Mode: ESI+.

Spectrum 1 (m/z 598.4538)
vs > 70 % | 598.4549 [C31H60N5O6+ (precursor)]
m 10–30 % | 114.0915 [C6H12NO+] 209.1650 [C12H21N2O+] 210.1491 [C12H20NO2+] 242.1754 [C13H24NO3+] 485.3705 [C25H49N4O5+]
w ≤ 10 % | 96.0809 [C6H10N+] 100.1121 [C6H14N+] 227.1757 [C12H23N2O2+] 228.1598 [C12H22NO3+] 259.2021 [C13H27N2O3+] 322.2491 [C18H32N3O2+] 355.2600 [C19H35N2O4+] 372.2859 [C19H38N3O4+]
Ion C31H60N5O6+, likely [M+H]+ of C31H59N5O6; structure open. It comes off at 4.9 min.
Chance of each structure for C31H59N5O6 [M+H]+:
COC(=O)CCCCCNC(=O)CCCCCNC(=O)CCCCCNC(=O)CCCCCNC(=O)CCCCCN (in silico) 0.18
something else 0.82

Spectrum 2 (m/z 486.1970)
vs > 70 % | 114.0914 210.1491 [C12H20NO2+] 433.1422 451.1579
s 30–70 % | 228.1598 [C12H22NO3+] 341.2436 359.1496 [C20H23O6+] 373.1284 [C20H21O7+] 387.1438 [C21H23O7+ loss of CH9NO4] 391.1383 [C20H23O8+ loss of C2H9NO3] 405.1547 [C21H25O8+ loss of CH7NO3] 415.1837 [C19H29NO9+•] 468.3071 469.1753
Composition C22H32NO11+; not identified further. It comes off at 4.9 min.

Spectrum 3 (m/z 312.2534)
vs > 70 % | 186.1490 [C10H20NO2+]
s 30–70 % | 276.2324 [C18H30NO+ loss of 2 H2O] 294.2429 [C18H32NO2+ loss of H2O]
m 10–30 % | 168.1384 [C10H18NO+] 312.2523 [C18H34NO3+ (precursor)]
w ≤ 10 % | 109.1012 138.1278 [C9H16N+] 142.1227 249.1119 277.1068 277.1429 294.1339 295.1173 295.1541
Ion C18H34NO3+, likely [M+H]+ of C18H33NO3; structure open. It comes off at 4.9 min.

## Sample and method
Source given for the study: environmental samples
MS platform: Q Exactive
Study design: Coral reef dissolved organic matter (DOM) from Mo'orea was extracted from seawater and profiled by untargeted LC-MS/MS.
Material: seawater DOM (PPL extract)
Method: Q Exactive LC-MS/MS, PPL extract
Setting: coral reef, Mo'orea
Data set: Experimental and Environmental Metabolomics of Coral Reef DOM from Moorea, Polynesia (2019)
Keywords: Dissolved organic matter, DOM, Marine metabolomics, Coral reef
